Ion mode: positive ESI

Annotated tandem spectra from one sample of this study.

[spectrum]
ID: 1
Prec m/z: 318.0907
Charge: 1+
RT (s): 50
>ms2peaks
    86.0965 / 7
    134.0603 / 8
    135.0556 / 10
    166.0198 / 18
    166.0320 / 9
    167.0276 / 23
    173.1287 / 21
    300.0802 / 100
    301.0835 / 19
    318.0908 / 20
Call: Ion C15H16N3O3S+, likely [M+H]+ of C15H15N3O3S; structure open.
Annotated peaks: 318.0908: C15H16N3O3S+ (precursor); 300.0802: C15H14N3O2S+; 167.0276: C7H7N2OS+; 166.0320: C8H8NOS+; 166.0198: C7H6N2OS+•; 135.0556: C7H7N2O+; 134.0603: C8H8NO+
Chance of each structure for C15H15N3O3S [M+H]+: Cc1c(CSc2nc3ccc(O)cc3[nH]2)[nH]cc(CO)c1=O (in silico): 0.10; other: 0.90

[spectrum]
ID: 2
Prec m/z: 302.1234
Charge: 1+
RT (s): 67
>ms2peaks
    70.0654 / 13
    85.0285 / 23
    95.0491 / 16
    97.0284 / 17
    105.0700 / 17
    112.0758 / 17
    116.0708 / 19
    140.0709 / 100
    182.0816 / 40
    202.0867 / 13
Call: Composition C13H20NO7+; not identified further.
Annotated peaks: 202.0867: C12H12NO2+; 182.0816: C9H12NO3+; 140.0709: C7H10NO2+; 116.0708: C5H10NO2+; 112.0758: C6H10NO+; 105.0700: C8H9+; 97.0284: C5H5O2+; 95.0491: C6H7O+; 85.0285: C4H5O2+; 70.0654: C4H8N+

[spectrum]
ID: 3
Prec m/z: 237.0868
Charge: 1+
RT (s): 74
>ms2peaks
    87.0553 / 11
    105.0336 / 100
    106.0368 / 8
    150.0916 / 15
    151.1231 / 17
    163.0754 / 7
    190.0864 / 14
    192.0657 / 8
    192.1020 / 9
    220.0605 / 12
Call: Ion C11H13N2O4+, likely [M+H]+ of C11H12N2O4; structure open.
Annotated peaks: 220.0605: C11H10NO4+; 192.0657: C10H10NO3+; 163.0754: C10H11O2+; 150.0916: C9H12NO+; 105.0336: C7H5O+; 87.0553: C3H7N2O+
Chance of each structure for C11H12N2O4 [M+H]+: 2-Benzoylamino-succinamic acid, NC(=O)CC(NC(=O)c1ccccc1)C(=O)O: 0.44; other: 0.56

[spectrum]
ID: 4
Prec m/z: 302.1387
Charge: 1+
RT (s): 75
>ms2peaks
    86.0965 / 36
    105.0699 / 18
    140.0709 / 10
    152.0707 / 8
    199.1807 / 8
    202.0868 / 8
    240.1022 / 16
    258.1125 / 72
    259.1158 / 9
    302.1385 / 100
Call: Composition C17H20NO4+; not identified further.
Annotated peaks: 302.1385: C17H20NO4+ (precursor); 258.1125: C15H16NO3+; 240.1022: C15H14NO2+; 202.0868: C12H12NO2+; 152.0707: C8H10NO2+; 140.0709: C7H10NO2+; 105.0699: C8H9+; 86.0965: C5H12N+

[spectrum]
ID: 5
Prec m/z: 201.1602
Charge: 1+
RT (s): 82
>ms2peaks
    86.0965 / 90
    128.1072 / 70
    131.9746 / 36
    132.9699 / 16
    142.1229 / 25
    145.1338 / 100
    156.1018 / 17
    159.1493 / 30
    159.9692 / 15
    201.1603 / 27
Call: Ion C10H21N2O2+, likely [M+H]+ of C10H20N2O2; structure open. Class: Carboxylic acids and derivatives.
Annotated peaks: 201.1603: C10H21N2O2+ (precursor); 159.1493: C8H19N2O+; 156.1018: C8H14NO2+; 145.1338: C7H17N2O+; 142.1229: C8H16NO+; 128.1072: C7H14NO+; 86.0965: C5H12N+
Chance of each structure for C10H20N2O2 [M+H]+: CCC(=O)NCCCCCNC(C)=O (in silico): 0.13; other: 0.87

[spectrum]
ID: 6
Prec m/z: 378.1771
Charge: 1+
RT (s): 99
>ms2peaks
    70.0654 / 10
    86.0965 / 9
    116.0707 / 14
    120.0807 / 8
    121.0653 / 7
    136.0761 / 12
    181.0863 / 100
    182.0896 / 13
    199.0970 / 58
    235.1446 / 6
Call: Ion C16H28NO9+, likely [M+NH4]+ of C16H24O9; structure open.
Annotated peaks: 199.0970: C10H15O4+; 181.0863: C10H13O3+; 121.0653: C8H9O+

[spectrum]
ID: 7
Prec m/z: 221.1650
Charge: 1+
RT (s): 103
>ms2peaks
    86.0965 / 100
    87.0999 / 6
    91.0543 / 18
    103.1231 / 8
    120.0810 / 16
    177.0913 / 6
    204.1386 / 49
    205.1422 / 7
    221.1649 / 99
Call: Ion C13H21N2O+, likely [M+H]+ of C13H20N2O; structure open. Class: Benzene and substituted derivatives.
Annotated peaks: 221.1649: C13H21N2O+ (precursor); 204.1386: C13H18NO+; 120.0810: C8H10N+; 103.1231: C5H15N2+; 91.0543: C7H7+; 86.0965: C5H12N+
Chance of each structure for C13H20N2O [M+H]+: N-(5-aminopentyl)-2-phenylacetamide, NCCCCCNC(=O)Cc1ccccc1 (in silico): 0.23; other: 0.77

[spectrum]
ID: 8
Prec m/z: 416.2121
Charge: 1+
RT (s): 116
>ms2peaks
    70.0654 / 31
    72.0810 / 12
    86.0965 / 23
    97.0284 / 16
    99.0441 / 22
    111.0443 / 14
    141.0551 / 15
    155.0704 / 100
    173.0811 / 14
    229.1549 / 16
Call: Composition C16H34NO11+; not identified further. Class: Organooxygen compounds.
Annotated peaks: 173.0811: C8H13O4+; 155.0704: C8H11O3+; 141.0551: C7H9O3+; 111.0443: C6H7O2+; 99.0441: C5H7O2+; 97.0284: C5H5O2+

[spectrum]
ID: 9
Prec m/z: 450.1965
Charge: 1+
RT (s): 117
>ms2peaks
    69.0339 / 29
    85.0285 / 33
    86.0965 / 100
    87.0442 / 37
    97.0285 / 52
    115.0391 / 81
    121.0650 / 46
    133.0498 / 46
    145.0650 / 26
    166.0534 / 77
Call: Composition C19H32NO11+; not identified further.
Annotated peaks: 145.0650: C10H9O+; 133.0498: C5H9O4+; 121.0650: C8H9O+; 115.0391: C5H7O3+; 97.0285: C5H5O2+; 87.0442: C4H7O2+; 85.0285: C4H5O2+; 69.0339: C4H5O+

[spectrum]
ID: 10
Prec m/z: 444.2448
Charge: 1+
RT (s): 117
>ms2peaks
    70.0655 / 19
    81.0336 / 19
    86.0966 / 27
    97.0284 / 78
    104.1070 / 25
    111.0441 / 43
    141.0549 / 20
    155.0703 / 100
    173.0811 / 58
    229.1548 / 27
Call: Composition C18H38NO11+; not identified further.
Annotated peaks: 173.0811: C8H13O4+; 155.0703: C8H11O3+; 141.0549: C7H9O3+; 111.0441: C6H7O2+; 97.0284: C5H5O2+; 81.0336: C5H5O+

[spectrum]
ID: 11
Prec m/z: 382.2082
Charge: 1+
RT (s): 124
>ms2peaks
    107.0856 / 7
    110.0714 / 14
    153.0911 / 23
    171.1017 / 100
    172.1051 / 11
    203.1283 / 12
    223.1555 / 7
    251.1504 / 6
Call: Ion C16H32NO9+, likely [M+NH4]+ of C16H28O9; structure open.
Annotated peaks: 203.1283: C10H19O4+; 171.1017: C9H15O3+; 153.0911: C9H13O2+; 107.0856: C8H11+

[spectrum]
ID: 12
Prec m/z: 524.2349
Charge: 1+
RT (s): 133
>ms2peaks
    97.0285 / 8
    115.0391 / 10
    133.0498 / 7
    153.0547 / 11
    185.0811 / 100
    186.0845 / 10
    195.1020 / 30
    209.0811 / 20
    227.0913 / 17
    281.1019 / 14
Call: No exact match. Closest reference: Kelampayoside A, COc1cc(OC2OC(COC3OCC(O)(CO)C3O)C(O)C(O)C2O)cc(OC)c1OC ([M+NH4]+ 496.2025), shifted by +28.0313 (+C2H4). Ion C22H38NO13+, neutral C22H34O13. The link is tentative.
Annotated peaks: 281.1019: C14H17O6+; 227.0913: C11H15O5+; 209.0811: C11H13O4+; 195.1020: C11H15O3+; 185.0811: C9H13O4+; 153.0547: C8H9O3+; 133.0498: C5H9O4+; 115.0391: C5H7O3+; 97.0285: C5H5O2+
